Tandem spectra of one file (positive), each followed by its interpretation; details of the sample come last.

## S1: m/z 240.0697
strong (>30%): 178.0328 [C9H8NOS+ (C2H6O2 lost)] 152.0170 [C7H6NOS+ (C4H8O2 lost)]
medium (5-30%): 240.0693 [C11H14NO3S+ precursor]
weak (<5%): 150.0379 170.0934 172.0726 196.1337 112.1124 222.1871 158.0816
Best formula C11H13NO3S as [M+H]+; not identified further. RT = 2.9 min

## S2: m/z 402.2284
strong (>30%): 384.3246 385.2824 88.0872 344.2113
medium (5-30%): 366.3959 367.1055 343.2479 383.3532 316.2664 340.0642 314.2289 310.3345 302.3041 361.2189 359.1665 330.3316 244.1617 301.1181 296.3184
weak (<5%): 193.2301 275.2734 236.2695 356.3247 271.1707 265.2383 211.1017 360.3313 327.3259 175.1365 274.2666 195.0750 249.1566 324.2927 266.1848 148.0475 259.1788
Unassigned. RT = 4.2 min

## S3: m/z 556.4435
strong (>30%): 173.1542 [C10H21O2+] 115.1120 [C7H15O+] 117.0913 [C6H13O2+]
medium (5-30%): 231.1961 [C13H27O3+] 175.1327 [C9H19O3+] 101.0958 [C6H13O+]
weak (<5%): 97.1008 159.1366 115.0748 133.0853 233.1760 99.0800 251.1859 248.9352 405.6779 294.9933 359.2278 440.8727 111.0097 118.0109 239.2979 220.0495
C28H62NO9+; most likely C28H58O9 as [M+NH4]+. No structure assigned. Class: Organooxygen compounds. RT = 6.0 min.
Possible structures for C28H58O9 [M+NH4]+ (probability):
- 26% CCCCOCC(C)OCC(C)OCC(C)OCC(C)OCC(C)OCC(C)OCC(C)OCC(C)O
- 6% CCCCOC(C)COC(C)COC(C)COC(C)COC(C)COC(C)COC(C)COC(C)CO
- 68% something else

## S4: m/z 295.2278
strong (>30%): 295.2282 [C18H31O3+ precursor] 277.2174 [C18H29O2+ (H2O lost)]
medium (5-30%): 231.1600 149.1331 [C11H17+] 259.2067 [C18H27O+ (2 H2O lost)] 213.1495 [C12H21O3+ (C6H10 lost)] 167.1438 [C11H19O+]
weak (<5%): 121.1016 [C9H13+] 107.0859 [C8H11+] 135.1175 [C10H15+] 95.0858 [C7H11+] 93.0702 [C7H9+] 105.0702 [C8H9+] 111.0807 [C7H11O+] 109.1016 [C8H13+] 159.1176 [C12H15+] 195.1391 [C12H19O2+] 97.0650 [C6H9O+] 145.1020 [C11H13+] 125.0966 [C8H13O+] 177.1283 [C12H17O+] 119.0859 123.1172 249.2223 133.1018 131.0859 147.1172 161.1332 231.2111 97.1015 229.1811 139.1125 123.0808 109.0651 241.1969 171.1179
The ion is C18H31O3+. RT = 7.0 min

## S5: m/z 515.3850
strong (>30%): 184.0741 [C9H12O4+•] 104.1073 [C5H14NO+] 515.3864 [C31H51N2O4+ precursor]
medium (5-30%): 497.3745 [C31H49N2O3+ (H2O lost)]
weak (<5%): 258.1109 332.3188
Level 4: C31H50N2O4 | [M+H]+. RT = 7.2 min

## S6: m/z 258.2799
strong (>30%): 240.2693 [C16H34N+ (H2O lost)]
medium (5-30%): 241.2765
weak (<5%): 198.0702 123.1297 216.0378 198.8703 200.0107
The ion is C16H36NO+. RT = 7.4 min.
Possible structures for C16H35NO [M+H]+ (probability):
- 9% 16-aminohexadecan-1-ol, NCCCCCCCCCCCCCCCCO
- 6% 1-aminohexadecan-2-ol, CCCCCCCCCCCCCCC(O)CN
- 85% something else

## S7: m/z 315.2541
strong (>30%): 203.1288 [C10H19O4+] 185.1181 [C10H17O3+] 139.1123 [C9H15O+]
medium (5-30%): 259.1915 [C14H27O4+ (C4H8 lost)] 121.1016 [C9H13+] 157.1230 [C9H17O2+] 167.1075 [C10H15O2+] 149.0967 [C10H13O+] 241.1810
weak (<5%): 111.1171 [C8H15+] 131.0860 [C10H11+] 97.0651 [C6H9O+] 107.0858 [C8H11+] 187.1118 213.1871 97.1012 [C7H13+] 169.1231 119.0858 95.0858 93.0702 [C7H9+]
C18H34O4, seen as [M+H]+. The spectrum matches Dibutyl sebacate, CCCCOC(=O)CCCCCCCCC(=O)OCCCC (MSI level 2). (Lipids and lipid-like molecules > Fatty Acyls). RT = 8.4 min

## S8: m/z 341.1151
strong (>30%): 259.0371 [C13H11N2S2+ (C6H10 lost)] 341.1157 [C19H21N2S2+ precursor]
medium (5-30%): 175.1364 [C12H17N+•] 206.1009 [C12H16NS+]
weak (<5%): 296.2959 93.0574 308.1354 136.0221 259.0577
C19H21N2S2+; most likely C19H20N2S2 as [M+H]+. No structure assigned. Class: Benzothiazoles. RT = 9.1 min.
Possible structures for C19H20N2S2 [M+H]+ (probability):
- 16% c1ccc2sc(Sc3ccc(NC4CCCCC4)cc3)nc2c1 (in silico)
- 84% something else

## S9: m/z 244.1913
strong (>30%): 181.1595 [C12H21O+ (CH5NO2 lost)] 163.1489 [C12H19+ (CH7NO3 lost)]
medium (5-30%): 97.1015 [C7H13+] 227.1652 [C13H23O3+ (NH3 lost)] 198.1864 [C12H24NO+ (CH2O2 lost)] 121.1015 [C9H13+] 244.1901 [C13H26NO3+ precursor] 107.0858 [C8H11+] 111.1172 [C8H15+] 111.0806 [C7H11O+] 95.0858 [C7H11+]
weak (<5%): 125.0966 [C8H13O+] 97.0651 [C6H9O+] 123.1172 109.1014 139.1117 99.0802 114.0916 93.0700 199.1705 209.1549 135.1171 128.1075 129.0918 143.1068
The ion is C13H26NO3+. RT = 10.6 min

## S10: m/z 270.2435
strong (>30%): 175.1488 [C13H19+ (C3H13NO2 lost)] 193.1595 [C13H21O+ (C3H11NO lost)] 228.1966 [C13H26NO2+ (C3H6 lost)] 211.1702 [C13H23O2+ (C3H9N lost)] 95.0856 [C7H11+] 109.1015 [C8H13+]
medium (5-30%): 229.1801 97.1012 [C7H13+] 111.0810 [C7H11O+] 119.0863 [C9H11+] 151.1490 [C11H19+] 155.1073 [C9H15O2+] 133.1019 [C10H13+] 137.0973 [C9H13O+] 204.8882 107.0866 [C8H11+] 151.1118
weak (<5%): 175.0959 101.9168 124.8889
The ion is C16H32NO2+. RT = 10.6 min

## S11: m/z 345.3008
strong (>30%): 283.2638 [C18H35O2+ (C2H6O2 lost)]
weak (<5%): 241.2070 243.8552 111.9835 115.0508 324.0112 149.0077 182.2347 183.1380 189.8222
The ion is C20H41O4+. Class: Fatty Acyls. RT = 10.7 min.
Possible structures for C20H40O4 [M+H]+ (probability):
- 36% 2-(2-hydroxyethoxy)ethyl hexadecanoate, CCCCCCCCCCCCCCCC(=O)OCCOCCO
- 7% 14-(1-hydroxyethoxy)-3,3,14-trimethylpentadecanoic acid, CC(O)OC(C)(C)CCCCCCCCCCC(C)(C)CC(=O)O
- 57% something else

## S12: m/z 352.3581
strong (>30%): 352.3588 [C23H46NO+ precursor]
medium (5-30%): 270.2804 [C17H36NO+ (C6H10 lost)]
weak (<5%): 171.1206
The ion is C23H46NO+. RT = 14.1 min

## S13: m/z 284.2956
strong (>30%): 267.2691 [C18H35O+ (NH3 lost)]
medium (5-30%): 228.2792 225.2738 195.2195 242.2024 257.3003 114.9736 135.1049 207.1865 214.1207 217.1982 241.2288 102.0565 265.7096 138.1644
weak (<5%): 128.1026 153.0880 166.1077 206.1750 95.1311 208.2360 256.0957 185.1861 223.1929 134.1410 170.1412 238.2075 123.0464 201.9644 186.0999 176.1378 239.1897
The ion is C18H38NO+. RT = 15.0 min

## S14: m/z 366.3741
strong (>30%): 366.3745 [C24H48NO+ precursor] 349.3481 [C24H45O+ (NH3 lost)]
medium (5-30%): 331.3375 [C24H43+ (H2O + NH3 lost)] 97.1015 [C7H13+] 111.1172 [C8H15+] 114.0918 [C6H12NO+] 109.1016 [C8H13+] 149.1332 [C11H17+] 135.1174 [C10H15+] 128.1074 [C7H14NO+] 95.0859 [C7H11+] 142.1232 [C8H16NO+] 121.1019 [C9H13+] 123.1172 [C9H15+] 163.1488 [C12H19+] 100.0761 [C5H10NO+] 156.1391 [C9H18NO+] 198.1861 [C12H24NO+] 170.1548 [C10H20NO+] 212.2022 [C13H26NO+] 139.1124 [C9H15O+] 111.0807 [C7H11O+] 268.2647 [C17H34NO+ (C7H14 lost)] 125.1330 [C9H17+] 296.2961 [C19H38NO+ (C5H10 lost)]
weak (<5%): 125.0966 [C8H13O+] 137.1331 [C10H17+] 184.1705 [C11H22NO+] 226.2177 [C14H28NO+] 282.2801 [C18H36NO+ (C6H12 lost)] 177.1651 [C13H21+] 97.0650 [C6H9O+] 191.1802 [C14H23+] 240.2337 [C15H30NO+] 153.1279 [C10H17O+] 254.2493 [C16H32NO+]
C24H48NO+; most likely C24H47NO as [M+H]+. No structure assigned. Class: Fatty Acyls. RT = 17.0 min

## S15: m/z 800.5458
strong (>30%): 341.3068 [C21H41O3+] 627.5363 [C41H71O4+]
medium (5-30%): 184.0744 [C5H15NO4P+] 287.2386 [C20H31O+] 155.0114 [C3H8O5P+] 203.1811 [C15H23+] 133.1017 [C10H13+] 95.0861 [C7H11+] 119.0863 [C9H11+] 269.2279 [C20H29+] 169.0270 [C4H10O5P+] 97.1014 [C7H13+] 105.0705 [C8H9+] 91.0549 [C7H7+] 109.1019 [C8H13+] 147.1178 [C11H15+] 131.0859 [C10H11+] 121.1019 [C9H13+] 719.3460 395.3163 [C24H43O4+] 93.0706 [C7H9+] 611.8626 249.2573 185.1329 [C14H17+] 159.1170 [C12H15+] 511.2495 267.2711 384.0503
weak (<5%): 175.1492 [C13H19+] 351.9952 147.8681 149.0961 [C10H13O+] 720.5577 135.1176 [C10H15+] 492.4244 112.8747
C43H79NO10P+; most likely C43H78NO10P as [M+H]+. No structure assigned. Class: Glycerophospholipids. RT = 18.2 min

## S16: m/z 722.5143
strong (>30%): 359.2596 [C23H35O3+] 364.2626 [C18H39NO4P+]
medium (5-30%): 266.2854 [C18H36N+] 184.0743 [C5H15NO4P+] 131.0861 [C10H11+] 119.0860 [C9H11+] 129.0552 [C6H9O3+] 95.0858 [C7H11+] 91.0545 [C7H7+] 93.0702 [C7H9+] 201.1649 [C15H21+] 133.1017 [C10H13+] 121.1017 [C9H13+] 107.0859 [C8H11+] 105.0702 [C8H9+] 117.0703 [C9H9+] 159.1176 [C12H15+] 145.1018 [C11H13+] 185.0779 147.1174 [C11H15+] 109.1015 [C8H13+] 135.1174 [C10H15+]
weak (<5%): 173.1333 [C13H17+] 129.0698 [C10H9+] 161.1335 [C12H17+] 185.1330 [C14H17+] 157.1019 [C12H13+] 143.0862 [C11H11+] 186.0788 197.1338 [C15H17+] 171.1174 [C13H15+] 284.2956 [C18H38NO+] 97.0651 [C6H9O+] 267.2123 [C20H27+] 438.2995 [C21H45NO6P+] 199.1493 [C15H19+]
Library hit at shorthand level: PE O-36:6 | C41H72NO7P | [M+H]+. Only the total of carbons and double bonds is known. Class: ether phosphatidylethanolamine. RT = 19.3 min

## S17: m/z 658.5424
strong (>30%): 313.2746 [C19H37O3+] 641.5252
medium (5-30%): 311.2369 [C22H31O+] 385.2565 623.6516 293.2336 [C15H33O5+]
weak (<5%): 642.1521 227.2013
Tentative composition C41H72NO5+. RT = 22.0 min

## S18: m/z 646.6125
strong (>30%): 264.2695 [C18H34N+]
medium (5-30%): 282.2812 [C18H36NO+] 252.2708 95.0864 [C7H11+] 289.2550 109.1020 [C8H13+] 363.2906 [C23H39O3+] 301.7157 550.5807 596.0939 461.3325 339.2923 478.1683 97.1018 [C7H13+] 149.1333 [C11H17+] 203.1819 409.9016 600.3428 438.2811 159.1179 [C12H15+]
weak (<5%): 143.8683
[M+H]+ of Cer 18:1;O2/24:2, C42H79NO3 (rule-based lipid annotation). Double-bond positions are not determined. RT = 23.1 min

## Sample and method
Organism or sample type: Homo sapiens
Acquired on: LTQ Orbitrap Velos
Run details: treatment: mock infection; material: cells; strain: HEK293T-ACE2
Dataset: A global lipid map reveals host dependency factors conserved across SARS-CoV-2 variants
